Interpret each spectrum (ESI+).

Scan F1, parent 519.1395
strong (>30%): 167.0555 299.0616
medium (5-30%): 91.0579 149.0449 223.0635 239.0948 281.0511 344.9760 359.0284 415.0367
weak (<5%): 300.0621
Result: Unknown. Observed at 24.4 min.

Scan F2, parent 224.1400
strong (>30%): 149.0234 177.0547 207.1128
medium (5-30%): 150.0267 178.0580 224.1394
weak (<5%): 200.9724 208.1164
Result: Not annotated. Observed at 23.0 min.

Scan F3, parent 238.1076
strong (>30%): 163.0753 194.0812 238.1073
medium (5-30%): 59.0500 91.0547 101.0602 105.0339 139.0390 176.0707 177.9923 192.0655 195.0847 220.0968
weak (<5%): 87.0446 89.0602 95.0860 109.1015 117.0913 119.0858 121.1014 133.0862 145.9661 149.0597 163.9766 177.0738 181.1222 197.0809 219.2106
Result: Composition C12H16NO4+; not identified further. Estimated probability 1.00. Observed at 23.1 min.
Assigned peaks: 59.0500 C3H7O+ | 87.0446 C4H7O2+ | 89.0602 C4H9O2+ | 91.0547 C7H7+ | 95.0860 C7H11+ | 101.0602 C5H9O2+ | 105.0339 C7H5O+ | 109.1015 C8H13+ | 117.0913 C6H13O2+ | 119.0858 C9H11+ | 121.1014 C9H13+ | 133.0862 C6H13O3+ | 139.0390 C7H7O3+ (C5H9NO lost) | 149.0597 C9H9O2+ (C3H7NO2 lost) | 163.0753 C10H11O2+ (C2H5NO2 lost) | 176.0707 C10H10NO2+ (C2H6O2 lost) | 192.0655 C10H10NO3+ (C2H6O lost) | 194.0812 C10H12NO3+ (C2H4O lost) | 197.0809 C10H13O4+ (C2H3N lost) | 220.0968 C12H14NO3+ (H2O lost) | 238.1073 precursor

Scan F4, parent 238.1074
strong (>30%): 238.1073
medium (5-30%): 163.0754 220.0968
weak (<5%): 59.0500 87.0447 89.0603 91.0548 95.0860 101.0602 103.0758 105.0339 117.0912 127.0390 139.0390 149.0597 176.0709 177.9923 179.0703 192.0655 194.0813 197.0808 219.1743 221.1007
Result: Composition C12H16NO4+; not identified further. Estimated probability 1.00. Observed at 24.3 min.
Assigned peaks: 59.0500 C3H7O+ | 87.0447 C4H7O2+ | 89.0603 C4H9O2+ | 91.0548 C7H7+ | 95.0860 C7H11+ | 101.0602 C5H9O2+ | 103.0758 C5H11O2+ | 105.0339 C7H5O+ | 117.0912 C6H13O2+ | 127.0390 C6H7O3+ | 139.0390 C7H7O3+ (C5H9NO lost) | 149.0597 C9H9O2+ (C3H7NO2 lost) | 163.0754 C10H11O2+ (C2H5NO2 lost) | 176.0709 C10H10NO2+ (C2H6O2 lost) | 179.0703 C10H11O3+ (C2H5NO lost) | 192.0655 C10H10NO3+ (C2H6O lost) | 194.0813 C10H12NO3+ (C2H4O lost) | 197.0808 C10H13O4+ (C2H3N lost) | 220.0968 C12H14NO3+ (H2O lost) | 238.1073 precursor

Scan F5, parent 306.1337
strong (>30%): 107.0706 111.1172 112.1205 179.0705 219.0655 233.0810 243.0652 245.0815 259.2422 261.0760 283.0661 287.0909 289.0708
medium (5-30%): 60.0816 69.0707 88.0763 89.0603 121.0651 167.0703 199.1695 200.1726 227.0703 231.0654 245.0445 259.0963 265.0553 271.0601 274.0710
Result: Composition C16H20NO5+; not identified further. Estimated probability 0.95. Observed at 24.6 min.
Assigned peaks: 69.0707 C5H9+ | 89.0603 C4H9O2+ | 107.0706 C4H11O3+ | 111.1172 C8H15+ | 121.0651 C8H9O+ | 167.0703 C9H11O3+ | 179.0705 C10H11O3+ | 219.0655 C12H11O4+ (C4H9NO lost) | 227.0703 C14H11O3+ (C2H9NO2 lost) | 231.0654 C13H11O4+ (C3H9NO lost) | 233.0810 C13H13O4+ (C3H7NO lost) | 243.0652 C14H11O4+ (C2H9NO lost) | 245.0815 C14H13O4+ (C2H7NO lost) | 261.0760 C14H13O5+ (C2H7N lost)

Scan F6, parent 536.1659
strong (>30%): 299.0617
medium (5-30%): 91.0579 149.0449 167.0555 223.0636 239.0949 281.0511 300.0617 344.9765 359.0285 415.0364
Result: Not annotated. Observed at 20.8 min.

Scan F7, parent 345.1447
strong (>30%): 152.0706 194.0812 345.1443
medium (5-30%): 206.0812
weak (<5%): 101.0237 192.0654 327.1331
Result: Composition C18H21N2O5+; not identified further. Estimated probability 0.99. Observed at 24.3 min.
Assigned peaks: 101.0237 C4H5O3+ | 152.0706 C8H10NO2+ | 192.0654 C10H10NO3+ | 194.0812 C10H12NO3+ | 206.0812 C11H12NO3+ | 345.1443 precursor

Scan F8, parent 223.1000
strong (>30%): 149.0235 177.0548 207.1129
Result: No annotation. Observed at 24.6 min.

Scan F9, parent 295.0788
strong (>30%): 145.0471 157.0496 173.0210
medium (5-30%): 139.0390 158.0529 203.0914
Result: 2,3,4-trihydroxybutyl 2,4-dihydroxy-6-methylbenzoate, Cc1cc(O)cc(O)c1C(=O)OCC(O)C(O)CO or a close isomer (C12H16O7, [M+Na]+). Likely class: Benzene and substituted derivatives. Estimated probability 0.90. Observed at 23.2 min.
Assigned peaks: 139.0390 C7H7O3+ | 145.0471 C4H10NaO4+ | 157.0496 C7H9O4+ | 173.0210 C8H6NaO3+ | 203.0914 C9H15O5+ (C3HNaO2 lost)
Candidates for C12H16O7 [M+Na]+, with the chance of each: 2,3,4-trihydroxybutyl 2,4-dihydroxy-6-methylbenzoate, Cc1cc(O)cc(O)c1C(=O)OCC(O)C(O)CO 0.38 | Roccellatol, Cc1cc(O)c(C(=O)OCC(O)C(O)CO)c(O)c1 0.09 | none of these 0.53

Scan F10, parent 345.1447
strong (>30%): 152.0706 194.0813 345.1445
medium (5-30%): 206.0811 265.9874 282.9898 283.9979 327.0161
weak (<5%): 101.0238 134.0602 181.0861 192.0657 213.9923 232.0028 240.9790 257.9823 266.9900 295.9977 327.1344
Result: Composition C18H21N2O5+; not identified further. Estimated probability 0.99. Observed at 23.7 min.
Assigned peaks: 101.0238 C4H5O3+ | 134.0602 C8H8NO+ | 152.0706 C8H10NO2+ | 181.0861 C10H13O3+ | 192.0657 C10H10NO3+ | 194.0813 C10H12NO3+ | 206.0811 C11H12NO3+ | 327.1344 C18H19N2O4+ (H2O lost) | 345.1445 precursor

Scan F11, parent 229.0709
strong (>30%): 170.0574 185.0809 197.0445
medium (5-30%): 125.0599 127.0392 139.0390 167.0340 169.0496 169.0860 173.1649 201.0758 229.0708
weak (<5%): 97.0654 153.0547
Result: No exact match. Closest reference: 4-O-methylgallic acid, COc1c(O)cc(C(=O)O)cc1O ([M+H]+ 185.0444), shifted by +44.0262 (+C2H4O). That gives C10H12O6 ([M+H]+). The formula is firmer than the structure. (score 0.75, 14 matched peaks). Observed at 24.2 min.
Assigned peaks: 97.0654 C6H9O+ | 125.0599 C7H9O2+ | 127.0392 C6H7O3+ | 139.0390 C7H7O3+ (C3H6O3 lost) | 153.0547 C8H9O3+ (C2H4O3 lost) | 167.0340 C8H7O4+ (C2H6O2 lost) | 169.0496 C8H9O4+ (C2H4O2 lost) | 170.0574 C8H10O4+• | 185.0809 C9H13O4+ (CO2 lost) | 197.0445 C9H9O5+ (CH4O lost) | 229.0708 precursor

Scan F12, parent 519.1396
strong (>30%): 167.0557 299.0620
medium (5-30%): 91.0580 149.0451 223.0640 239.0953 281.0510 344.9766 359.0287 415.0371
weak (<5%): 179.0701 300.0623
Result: No confident match or formula. Observed at 24.7 min.

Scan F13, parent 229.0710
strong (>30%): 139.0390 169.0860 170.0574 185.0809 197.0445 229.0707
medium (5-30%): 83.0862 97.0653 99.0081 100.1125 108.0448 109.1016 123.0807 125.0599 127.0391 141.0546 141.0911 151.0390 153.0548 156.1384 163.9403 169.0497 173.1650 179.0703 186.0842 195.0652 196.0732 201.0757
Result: Composition C10H13O6+; not identified further. Estimated probability 1.00. Observed at 24.7 min.
Assigned peaks: 83.0862 C6H11+ | 97.0653 C6H9O+ | 99.0081 C4H3O3+ | 123.0807 C8H11O+ | 125.0599 C7H9O2+ | 127.0391 C6H7O3+ | 139.0390 C7H7O3+ (C3H6O3 lost) | 141.0546 C7H9O3+ (C3H4O3 lost) | 141.0911 C8H13O2+ (C2O4 lost) | 151.0390 C8H7O3+ (C2H6O3 lost) | 153.0548 C8H9O3+ (C2H4O3 lost) | 169.0497 C8H9O4+ (C2H4O2 lost) | 170.0574 C8H10O4+• | 185.0809 C9H13O4+ (CO2 lost) | 197.0445 C9H9O5+ (CH4O lost) | 201.0757 C9H13O5+ (CO lost) | 229.0707 precursor

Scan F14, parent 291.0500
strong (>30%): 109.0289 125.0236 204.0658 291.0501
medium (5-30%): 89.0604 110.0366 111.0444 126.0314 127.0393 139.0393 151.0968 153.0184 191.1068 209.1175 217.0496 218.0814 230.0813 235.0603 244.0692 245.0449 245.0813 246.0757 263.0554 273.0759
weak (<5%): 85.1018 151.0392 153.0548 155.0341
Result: Ion C14H11O7+, likely [M+H]+ of C14H10O7; structure open. Estimated probability 0.95. Observed at 24.5 min.
Assigned peaks: 109.0289 C6H5O2+ | 111.0444 C6H7O2+ | 125.0236 C6H5O3+ | 127.0393 C6H7O3+ | 139.0393 C7H7O3+ | 151.0392 C8H7O3+ | 153.0184 C7H5O4+ | 155.0341 C7H7O4+ | 217.0496 C12H9O4+ (C2H2O3 lost) | 235.0603 C12H11O5+ (C2O2 lost) | 245.0449 C13H9O5+ (CH2O2 lost) | 263.0554 C13H11O6+ (CO lost) | 291.0501 precursor
Candidates for C14H10O7 [M+H]+, with the chance of each: 3-(5-formyl-2,3-dihydroxyphenoxy)-4,5-dihydroxybenzaldehyde, O=Cc1cc(O)c(O)c(Oc2cc(C=O)cc(O)c2O)c1 0.19 | none of these 0.81

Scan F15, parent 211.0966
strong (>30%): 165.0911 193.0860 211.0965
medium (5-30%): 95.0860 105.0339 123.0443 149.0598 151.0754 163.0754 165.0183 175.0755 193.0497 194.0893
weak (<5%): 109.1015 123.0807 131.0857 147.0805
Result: Ion C11H15O4+, likely [M+H]+ of C11H14O4; structure open. Estimated probability 0.94. Observed at 24.3 min.
Assigned peaks: 95.0860 C7H11+ | 105.0339 C7H5O+ | 109.1015 C8H13+ | 123.0443 C7H7O2+ (C4H8O2 lost) | 123.0807 C8H11O+ (C3H4O3 lost) | 131.0857 C10H11+ (CH4O4 lost) | 147.0805 C10H11O+ (CH2O2 + H2O lost) | 149.0598 C9H9O2+ (C2H6O2 lost) | 151.0754 C9H11O2+ (C2H4O2 lost) | 163.0754 C10H11O2+ (CH4O2 lost) | 165.0911 C10H13O2+ (CH2O2 lost) | 175.0755 C11H11O2+ (2 H2O lost) | 193.0860 C11H13O3+ (H2O lost) | 211.0965 precursor

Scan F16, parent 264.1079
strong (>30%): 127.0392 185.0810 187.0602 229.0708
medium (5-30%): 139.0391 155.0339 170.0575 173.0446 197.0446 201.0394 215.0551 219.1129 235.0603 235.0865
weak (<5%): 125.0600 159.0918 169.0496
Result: Ion C10H18NO7+, likely [M+NH4]+ of C10H14O7; structure open. Estimated probability 1.00. Observed at 24.1 min.
Assigned peaks: 125.0600 C7H9O2+ | 127.0392 C6H7O3+ | 139.0391 C7H7O3+ | 155.0339 C7H7O4+ | 169.0496 C8H9O4+ (C2H9NO3 lost) | 170.0575 C8H10O4+• | 173.0446 C7H9O5+ (C3H9NO2 lost) | 185.0810 C9H13O4+ (CH5NO3 lost) | 187.0602 C8H11O5+ (C2H7NO2 lost) | 197.0446 C9H9O5+ (CH9NO2 lost) | 201.0394 C8H9O6+ (C2H9NO lost) | 215.0551 C9H11O6+ (CH7NO lost) | 229.0708 C10H13O6+ (H2O + NH3 lost)

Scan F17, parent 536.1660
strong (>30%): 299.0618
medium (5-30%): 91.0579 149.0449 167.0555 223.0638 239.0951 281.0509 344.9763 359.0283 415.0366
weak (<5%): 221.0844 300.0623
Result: Not annotated. Observed at 22.6 min.

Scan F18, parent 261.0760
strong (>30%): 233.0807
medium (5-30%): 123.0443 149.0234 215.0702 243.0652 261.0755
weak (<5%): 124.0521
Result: Composition C14H13O5+; not identified further. Estimated probability 1.00. Observed at 22.9 min.
Assigned peaks: 123.0443 C7H7O2+ | 149.0234 C8H5O3+ | 215.0702 C13H11O3+ (CH2O2 lost) | 233.0807 C13H13O4+ (CO lost) | 243.0652 C14H11O4+ (H2O lost) | 261.0755 precursor

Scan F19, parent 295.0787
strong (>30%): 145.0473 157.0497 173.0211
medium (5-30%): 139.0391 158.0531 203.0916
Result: 2,3,4-trihydroxybutyl 2,4-dihydroxy-6-methylbenzoate, Cc1cc(O)cc(O)c1C(=O)OCC(O)C(O)CO or a close isomer (C12H16O7, [M+Na]+). Likely class: Benzene and substituted derivatives. Estimated probability 0.91. Observed at 23.7 min.
Assigned peaks: 139.0391 C7H7O3+ | 145.0473 C4H10NaO4+ | 157.0497 C7H9O4+ | 173.0211 C8H6NaO3+ | 203.0916 C9H15O5+ (C3HNaO2 lost)
Candidates for C12H16O7 [M+Na]+, with the chance of each: 2,3,4-trihydroxybutyl 2,4-dihydroxy-6-methylbenzoate, Cc1cc(O)cc(O)c1C(=O)OCC(O)C(O)CO 0.39 | Roccellatol, Cc1cc(O)c(C(=O)OCC(O)C(O)CO)c(O)c1 0.09 | none of these 0.52

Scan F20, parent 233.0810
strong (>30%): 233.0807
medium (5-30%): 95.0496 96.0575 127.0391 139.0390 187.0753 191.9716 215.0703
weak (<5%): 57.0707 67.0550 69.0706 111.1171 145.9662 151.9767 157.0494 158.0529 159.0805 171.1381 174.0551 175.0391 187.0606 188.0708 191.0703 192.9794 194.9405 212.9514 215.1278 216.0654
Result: Composition C13H13O4+; not identified further. Estimated probability 0.96. Observed at 24.3 min.
Assigned peaks: 67.0550 C5H7+ | 69.0706 C5H9+ | 95.0496 C6H7O+ | 127.0391 C6H7O3+ | 139.0390 C7H7O3+ (C6H6O lost) | 157.0494 C7H9O4+ (C6H4 lost) | 159.0805 C11H11O+ (C2H2O3 lost) | 175.0391 C10H7O3+ (C3H6O lost) | 187.0753 C12H11O2+ (CH2O2 lost) | 191.0703 C11H11O3+ (C2H2O lost) | 215.0703 C13H11O3+ (H2O lost) | 233.0807 precursor

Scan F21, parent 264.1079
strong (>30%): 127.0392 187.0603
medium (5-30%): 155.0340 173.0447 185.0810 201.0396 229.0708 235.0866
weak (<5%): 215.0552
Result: Ion C10H18NO7+, likely [M+NH4]+ of C10H14O7; structure open. Estimated probability 0.99. Observed at 25.0 min.
Assigned peaks: 127.0392 C6H7O3+ | 155.0340 C7H7O4+ | 173.0447 C7H9O5+ (C3H9NO2 lost) | 185.0810 C9H13O4+ (CH5NO3 lost) | 187.0603 C8H11O5+ (C2H7NO2 lost) | 201.0396 C8H9O6+ (C2H9NO lost) | 215.0552 C9H11O6+ (CH7NO lost) | 229.0708 C10H13O6+ (H2O + NH3 lost)

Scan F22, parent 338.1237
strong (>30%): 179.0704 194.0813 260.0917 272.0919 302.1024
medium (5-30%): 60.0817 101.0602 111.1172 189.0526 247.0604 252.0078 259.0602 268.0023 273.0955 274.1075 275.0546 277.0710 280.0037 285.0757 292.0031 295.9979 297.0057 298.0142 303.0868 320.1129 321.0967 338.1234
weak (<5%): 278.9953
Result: Composition C16H20NO7+; not identified further. Estimated probability 0.96. Observed at 24.1 min.
Assigned peaks: 60.0817 C3H10N+ | 101.0602 C5H9O2+ | 111.1172 C8H15+ | 179.0704 C10H11O3+ | 194.0813 C10H12NO3+ | 247.0604 C13H11O5+ (C3H9NO2 lost) | 259.0602 C14H11O5+ (C2H9NO2 lost) | 260.0917 C14H14NO4+ (C2H6O3 lost) | 272.0919 C15H14NO4+ (CH6O3 lost) | 274.1075 C15H16NO4+ (CH2O2 + H2O lost) | 277.0710 C14H13O6+ (C2H7NO lost) | 302.1024 C16H16NO5+ (2 H2O lost) | 303.0868 C16H15O6+ (H2O + NH3 lost) | 320.1129 C16H18NO6+ (H2O lost) | 338.1234 precursor

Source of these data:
Species: Aspergillus nidulans
Mass spectrometer: Q Exactive
Preparation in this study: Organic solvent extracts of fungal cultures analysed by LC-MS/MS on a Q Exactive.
This injection: genotype: rpdA knockdown; extract: organic solvent extract; strain: FGSC A4
Study: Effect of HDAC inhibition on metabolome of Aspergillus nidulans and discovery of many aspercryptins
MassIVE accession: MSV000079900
